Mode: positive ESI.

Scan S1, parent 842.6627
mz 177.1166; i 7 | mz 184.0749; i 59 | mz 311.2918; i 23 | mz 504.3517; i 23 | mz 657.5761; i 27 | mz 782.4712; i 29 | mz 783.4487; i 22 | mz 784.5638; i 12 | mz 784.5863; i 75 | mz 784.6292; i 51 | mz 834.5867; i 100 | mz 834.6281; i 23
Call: phosphatidylcholine; PC 40:2; C48H92NO8P; [M+H]+. Retention time: 408 s.
Peaks:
  784.5863 = C44H83NO8P+
  184.0749 = C12H10NO+

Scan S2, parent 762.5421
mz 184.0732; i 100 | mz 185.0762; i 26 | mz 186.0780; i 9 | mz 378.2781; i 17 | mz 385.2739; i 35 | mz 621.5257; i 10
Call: Ion formula probably C44H77NO7P+. Class: Glycerophospholipids. (p = 0.78). Retention time: 406 s.
Peaks:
  621.5257 = C42H69O3+
  385.2739 = C25H37O3+
  184.0732 = C5H15NO4P+

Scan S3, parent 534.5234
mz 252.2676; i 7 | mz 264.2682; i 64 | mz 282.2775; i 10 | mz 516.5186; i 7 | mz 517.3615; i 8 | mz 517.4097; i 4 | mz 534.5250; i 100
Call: Ion formula C35H68NO2+; adduct and structure open. Another ion of the same compound would help confirm this. (p = 0.97). Retention time: 432 s.
Peaks:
  534.5250 = C35H68NO2+ precursor
  264.2682 = C18H34N+
  252.2676 = C17H34N+

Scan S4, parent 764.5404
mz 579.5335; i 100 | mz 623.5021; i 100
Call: phosphatidylserine; PS 34:0; C40H78NO10P; [M+H]+. Retention time: 372 s.
Peaks:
  623.5021 = C34H72O7P+
  579.5335 = C37H71O4+

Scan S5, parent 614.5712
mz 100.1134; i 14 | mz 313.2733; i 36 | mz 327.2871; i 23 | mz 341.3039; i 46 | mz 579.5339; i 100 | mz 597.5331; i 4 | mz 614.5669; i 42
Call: Ion formula C37H76NO5+; adduct and structure open. Class: Glycerolipids. (p = 1.00). Retention time: 497 s.
Peaks:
  614.5669 = C37H76NO5+ precursor
  579.5339 = C37H71O4+
  341.3039 = C21H41O3+
  313.2733 = C19H37O3+

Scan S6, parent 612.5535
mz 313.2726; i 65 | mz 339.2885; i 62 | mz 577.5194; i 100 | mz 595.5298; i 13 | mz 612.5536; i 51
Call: Fragments are those of a diacylglycerol. Mass fits DG 16:0_18:1, C37H70O5, as [M+NH4]+. Retention time: 476 s.
Peaks:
  612.5536 = C37H74NO5+ precursor
  595.5298 = C37H71O5+
  577.5194 = C37H69O4+
  339.2885 = C21H39O3+
  313.2726 = C19H37O3+

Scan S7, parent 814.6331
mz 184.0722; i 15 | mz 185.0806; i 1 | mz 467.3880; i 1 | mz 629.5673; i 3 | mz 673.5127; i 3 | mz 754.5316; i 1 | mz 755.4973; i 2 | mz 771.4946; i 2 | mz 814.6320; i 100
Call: Fragments are those of a phosphatidylcholine. Mass fits PC 38:2, C46H88NO8P, as [M+H]+. Retention time: 461 s.
Peaks:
  814.6320 = C46H89NO8P+ precursor
  629.5673 = C45H73O+
  467.3880 = C25H56O5P+
  185.0806 = C9H13O4+
  184.0722 = C9H12O4+•

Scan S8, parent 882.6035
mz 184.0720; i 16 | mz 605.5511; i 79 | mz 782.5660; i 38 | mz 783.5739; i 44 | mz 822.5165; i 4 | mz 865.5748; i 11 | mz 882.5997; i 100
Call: Formula only (level 4): ion C45H89NO13P+; adduct uncertain. Retention time: 372 s.
Peaks:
  882.5997 = C45H89NO13P+ precursor
  783.5739 = C41H84O11P+
  605.5511 = C39H73O4+

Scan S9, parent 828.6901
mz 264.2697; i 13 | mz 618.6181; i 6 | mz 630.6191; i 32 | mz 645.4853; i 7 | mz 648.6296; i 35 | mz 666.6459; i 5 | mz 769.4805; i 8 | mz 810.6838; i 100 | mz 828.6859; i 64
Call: C48H93NO9, [M+H]+: HexCer 42:1;O3 or an isomer (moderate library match). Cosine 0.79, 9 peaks. Retention time: 492 s.
Peaks:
  828.6859 = C48H94NO9+ precursor
  810.6838 = C48H92NO8+
  648.6296 = C42H82NO3+
  630.6191 = C42H80NO2+
  618.6181 = C41H80NO2+
  264.2697 = C18H34N+

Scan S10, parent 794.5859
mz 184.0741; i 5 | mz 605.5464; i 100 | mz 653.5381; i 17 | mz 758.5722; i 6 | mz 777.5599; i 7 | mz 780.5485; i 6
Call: Lipid: PG 36:1 (C42H81O10P, [M+NH4]+). Retention time: 382 s.
Peaks:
  758.5722 = C42H81NO8P+
  653.5381 = C39H73O7+

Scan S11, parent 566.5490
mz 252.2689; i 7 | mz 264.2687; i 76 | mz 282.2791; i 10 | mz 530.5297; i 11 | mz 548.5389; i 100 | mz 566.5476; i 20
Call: ceramide; Cer 18:1;O2/18:0; C36H71NO3; [M+H]+. Retention time: 442 s.
Peaks:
  566.5476 = C36H72NO3+ precursor
  548.5389 = C36H70NO2+
  530.5297 = C36H68NO+
  282.2791 = C18H36NO+
  264.2687 = C18H34N+
  252.2689 = C17H34N+

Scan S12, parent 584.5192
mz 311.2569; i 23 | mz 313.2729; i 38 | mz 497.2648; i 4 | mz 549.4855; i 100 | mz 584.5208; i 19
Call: Ion C35H70NO5+, likely [M+NH4]+ of C35H66O5; structure open. Class: Glycerolipids. (p = 0.95). Retention time: 450 s.
Peaks:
  584.5208 = C35H70NO5+ precursor
  549.4855 = C35H65O4+
  313.2729 = C19H37O3+
  311.2569 = C19H35O3+

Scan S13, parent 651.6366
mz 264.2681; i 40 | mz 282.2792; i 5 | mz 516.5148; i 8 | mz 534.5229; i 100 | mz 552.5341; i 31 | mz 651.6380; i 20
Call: Lipid Cer 41:2;O2 (C41H79NO3, [M+NH4]+); chains and positions are not fixed. (p = 0.91). Retention time: 425 s.
Peaks:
  651.6380 = C41H83N2O3+ precursor
  552.5341 = C35H70NO3+
  534.5229 = C35H68NO2+
  282.2792 = C18H36NO+
  264.2681 = C18H34N+

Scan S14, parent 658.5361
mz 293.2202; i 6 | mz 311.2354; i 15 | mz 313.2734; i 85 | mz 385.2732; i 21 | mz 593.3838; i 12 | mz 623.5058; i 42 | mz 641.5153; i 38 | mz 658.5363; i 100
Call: Lipid: DG 16:0_22:6 (C41H68O5, [M+NH4]+). Retention time: 448 s.
Peaks:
  658.5363 = C41H72NO5+ precursor
  641.5153 = C41H69O5+
  623.5058 = C41H67O4+
  385.2732 = C25H37O3+
  313.2734 = C19H37O3+

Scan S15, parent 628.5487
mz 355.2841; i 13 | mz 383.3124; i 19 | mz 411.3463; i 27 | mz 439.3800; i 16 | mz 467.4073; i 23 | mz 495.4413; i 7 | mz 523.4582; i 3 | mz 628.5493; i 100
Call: [M+NH4]+ of TG 34:0, C37H70O6 (rule-based lipid annotation). Retention time: 497 s.
Peaks:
  628.5493 = C37H74NO6+ precursor
  495.4413 = C31H59O4+
  439.3800 = C27H51O4+
  411.3463 = C25H47O4+
  355.2841 = C21H39O4+

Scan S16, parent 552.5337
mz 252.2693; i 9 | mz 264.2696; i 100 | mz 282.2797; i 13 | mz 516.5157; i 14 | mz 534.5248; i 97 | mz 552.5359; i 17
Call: Cer 18:1;O2/17:0, C35H69NO3, [M+H]+; ceramide by its class-specific fragments. May be an in-source fragment of S13. Retention time: 429 s.
Peaks:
  552.5359 = C35H70NO3+ precursor
  534.5248 = C35H68NO2+
  516.5157 = C35H66NO+
  282.2797 = C18H36NO+
  264.2696 = C18H34N+
  252.2693 = C17H34N+

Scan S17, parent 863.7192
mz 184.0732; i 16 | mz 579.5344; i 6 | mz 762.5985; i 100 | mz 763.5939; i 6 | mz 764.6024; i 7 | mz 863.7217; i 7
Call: Ion C48H100N2O8P+, likely [M+NH4]+ of C48H96NO8P; structure open. (p = 0.95). Retention time: 441 s.
Peaks:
  863.7217 = C48H100N2O8P+ precursor
  763.5939 = C41H84N2O8P+
  762.5985 = C42H85NO8P+
  579.5344 = C37H71O4+
  184.0732 = C5H15NO4P+

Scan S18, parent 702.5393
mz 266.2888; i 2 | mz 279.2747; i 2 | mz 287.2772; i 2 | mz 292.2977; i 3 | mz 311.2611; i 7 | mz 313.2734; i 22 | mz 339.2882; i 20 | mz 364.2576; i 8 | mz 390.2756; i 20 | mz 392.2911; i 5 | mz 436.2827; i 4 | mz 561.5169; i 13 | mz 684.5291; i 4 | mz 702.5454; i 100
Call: Ion C39H77NO7P+, likely [M+H]+ of C39H76NO7P; structure open. Class: Glycerophospholipids. (p = 0.97). Retention time: 429 s.
Peaks:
  702.5454 = C39H77NO7P+ precursor
  436.2827 = C21H43NO6P+
  392.2911 = C20H43NO4P+
  390.2756 = C20H41NO4P+
  339.2882 = C21H39O3+
  313.2734 = C19H37O3+
  311.2611 = C22H33N+•

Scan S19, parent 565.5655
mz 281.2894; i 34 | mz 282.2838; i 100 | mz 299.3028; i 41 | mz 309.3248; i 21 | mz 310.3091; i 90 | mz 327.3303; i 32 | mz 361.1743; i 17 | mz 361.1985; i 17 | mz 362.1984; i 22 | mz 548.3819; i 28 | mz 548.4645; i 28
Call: Unknown. Retention time: 462 s.

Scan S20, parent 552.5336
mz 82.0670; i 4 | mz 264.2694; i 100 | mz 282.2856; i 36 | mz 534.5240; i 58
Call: Ion C35H70NO3+, likely [M+H]+ of C35H69NO3; structure open. Class: Sphingolipids. (p = 1.00). Retention time: 468 s.
Peaks:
  534.5240 = C35H68NO2+
  264.2694 = C18H34N+

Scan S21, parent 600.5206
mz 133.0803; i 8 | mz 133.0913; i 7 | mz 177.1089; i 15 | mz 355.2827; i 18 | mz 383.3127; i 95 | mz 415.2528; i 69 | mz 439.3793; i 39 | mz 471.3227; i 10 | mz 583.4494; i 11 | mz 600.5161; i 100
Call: Level 3: TG 32:0 | C35H66O6 | [M+NH4]+. Retention time: 466 s.
Peaks:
  600.5161 = C35H70NO6+ precursor
  439.3793 = C27H51O4+
  355.2827 = C21H39O4+

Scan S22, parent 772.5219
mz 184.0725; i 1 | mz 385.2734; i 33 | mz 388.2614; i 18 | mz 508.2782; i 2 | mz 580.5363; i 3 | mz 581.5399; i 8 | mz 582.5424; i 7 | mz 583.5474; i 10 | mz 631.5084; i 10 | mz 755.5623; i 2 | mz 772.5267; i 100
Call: Ion C45H75NO7P+, likely [M+H]+ of C45H74NO7P; structure open. (p = 0.97). Retention time: 375 s.
Peaks:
  772.5267 = C45H75NO7P+ precursor
  631.5084 = C43H67O3+
  583.5474 = C40H71O2+
  388.2614 = C20H39NO4P+

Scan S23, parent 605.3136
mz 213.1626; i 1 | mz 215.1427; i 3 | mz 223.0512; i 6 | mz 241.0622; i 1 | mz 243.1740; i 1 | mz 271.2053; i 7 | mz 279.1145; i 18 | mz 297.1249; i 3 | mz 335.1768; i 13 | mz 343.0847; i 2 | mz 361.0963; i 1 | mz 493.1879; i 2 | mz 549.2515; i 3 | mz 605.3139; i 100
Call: Putatively Bis (2,4-di-tert-butylphenyl) pentaerythritol diphosphite (C33H50O6P2, [M+H]+): CC(C)(C)c1ccc(OP2OCC3(CO2)COP(Oc2ccc(C(C)(C)C)cc2C(C)(C)C)OC3)c(C(C)(C)C)c1. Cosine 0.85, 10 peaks. Retention time: 432 s.
Peaks:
  605.3139 = C33H51O6P2+ precursor
  279.1145 = C15H20O3P+
  271.2053 = C19H27O+
  243.1740 = C17H23O+
  223.0512 = C11H12O3P+
  215.1427 = C15H19O+

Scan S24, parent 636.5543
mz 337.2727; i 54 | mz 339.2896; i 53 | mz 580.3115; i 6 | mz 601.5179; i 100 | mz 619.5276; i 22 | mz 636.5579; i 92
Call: Fragments are those of a diacylglycerol. Mass fits DG 18:1_18:2, C39H70O5, as [M+NH4]+. Retention time: 458 s.
Peaks:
  636.5579 = C39H74NO5+ precursor
  619.5276 = C39H71O5+
  601.5179 = C39H69O4+
  339.2896 = C21H39O3+
  337.2727 = C21H37O3+

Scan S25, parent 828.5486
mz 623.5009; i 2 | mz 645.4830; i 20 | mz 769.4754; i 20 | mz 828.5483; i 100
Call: Ion C46H80NNaO8P+, likely [M+Na]+ of C46H80NO8P; structure open. Class: Glycerophospholipids. (p = 0.92). Retention time: 367 s.
Peaks:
  828.5483 = C46H80NNaO8P+ precursor
  769.4754 = C43H71NaO8P+

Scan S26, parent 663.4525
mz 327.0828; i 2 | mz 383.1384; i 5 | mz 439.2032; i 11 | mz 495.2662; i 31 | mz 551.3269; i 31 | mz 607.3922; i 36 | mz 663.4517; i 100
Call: [M+H]+, C42H63O4P, O=P(Oc1ccc(C(C)(C)C)cc1C(C)(C)C)(Oc1ccc(C(C)(C)C)cc1C(C)(C)C)Oc1ccc(C(C)(C)C)cc1C(C)(C)C, Tris(2,4-di-tert-butylphenyl)phosphate [level 2]. (Organic acids and derivatives > Organic phosphoric acids and derivatives). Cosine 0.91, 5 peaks. Retention time: 458 s.
Peaks:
  663.4517 = C42H64O4P+ precursor
  607.3922 = C38H56O4P+
  551.3269 = C34H48O4P+
  495.2662 = C30H40O4P+
  439.2032 = C26H32O4P+

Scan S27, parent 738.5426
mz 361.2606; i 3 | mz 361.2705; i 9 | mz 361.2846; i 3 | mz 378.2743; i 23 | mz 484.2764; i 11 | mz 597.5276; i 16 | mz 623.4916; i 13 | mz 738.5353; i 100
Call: Not annotated. Retention time: 419 s.

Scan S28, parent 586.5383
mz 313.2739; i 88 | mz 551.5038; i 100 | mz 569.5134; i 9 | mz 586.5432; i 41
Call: Head-group and chain ions give diacylglycerol: DG 16:0_16:0, C35H68O5, [M+NH4]+. The spectrum gives chain length, not branching or attachment site. Retention time: 470 s.
Peaks:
  586.5432 = C35H72NO5+ precursor
  569.5134 = C35H69O5+
  551.5038 = C35H67O4+
  313.2739 = C19H37O3+

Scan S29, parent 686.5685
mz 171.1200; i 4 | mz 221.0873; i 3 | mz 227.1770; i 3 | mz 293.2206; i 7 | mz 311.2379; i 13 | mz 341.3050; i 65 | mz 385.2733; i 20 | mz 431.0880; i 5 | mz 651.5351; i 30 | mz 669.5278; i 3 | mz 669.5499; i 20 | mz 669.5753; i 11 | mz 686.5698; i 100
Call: DG 18:0_22:6, C43H72O5, [M+NH4]+; diacylglycerol by its class-specific fragments. Retention time: 479 s.
Peaks:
  686.5698 = C43H76NO5+ precursor
  651.5351 = C43H71O4+
  385.2733 = C25H37O3+
  341.3050 = C21H41O3+
  311.2379 = C22H31O+

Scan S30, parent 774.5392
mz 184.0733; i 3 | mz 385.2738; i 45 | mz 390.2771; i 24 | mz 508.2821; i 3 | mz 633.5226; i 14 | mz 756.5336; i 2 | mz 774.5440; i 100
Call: Ion formula C45H77NO7P+; adduct and structure open. (p = 1.00). Retention time: 399 s.
Peaks:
  774.5440 = C45H77NO7P+ precursor
  756.5336 = C45H75NO6P+
  508.2821 = C27H43NO6P+
  390.2771 = C20H41NO4P+
  385.2738 = C25H37O3+
  184.0733 = C5H15NO4P+

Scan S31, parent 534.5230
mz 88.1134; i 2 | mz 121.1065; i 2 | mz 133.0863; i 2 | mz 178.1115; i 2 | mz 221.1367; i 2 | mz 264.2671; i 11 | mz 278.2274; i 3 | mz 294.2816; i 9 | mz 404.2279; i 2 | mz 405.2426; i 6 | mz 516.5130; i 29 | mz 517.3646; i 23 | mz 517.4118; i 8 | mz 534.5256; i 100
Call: Head-group and chain ions give ceramide: Cer 18:1;O2/17:0, C35H69NO3, [M+H-H2O]+. Retention time: 506 s.
Peaks:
  534.5256 = C35H68NO2+ precursor
  516.5130 = C35H66NO+

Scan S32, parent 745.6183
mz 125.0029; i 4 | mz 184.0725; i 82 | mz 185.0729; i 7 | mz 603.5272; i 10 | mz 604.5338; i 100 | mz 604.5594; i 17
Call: Fragments are those of a sphingomyelin. Mass fits SM 37:1;O2, C42H85N2O6P, as [M+H]+. Retention time: 406 s.
Peaks:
  184.0725 = C5H15NO4P+

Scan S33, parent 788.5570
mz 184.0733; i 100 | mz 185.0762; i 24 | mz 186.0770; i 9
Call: [M+H]+ of PC O-38:8, C46H78NO7P (rule-based lipid annotation). Sum composition; the individual chains are not resolved. Retention time: 417 s.
Peaks:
  184.0733 = C5H15NO4P+

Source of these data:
Organism: Rattus norvegicus
Sample: material: isolated skeletal muscle mitochondria (gastrocnemius); method: positive mode; strain: low capacity runner (LCR); treatment: rest (no exercise)
Dataset: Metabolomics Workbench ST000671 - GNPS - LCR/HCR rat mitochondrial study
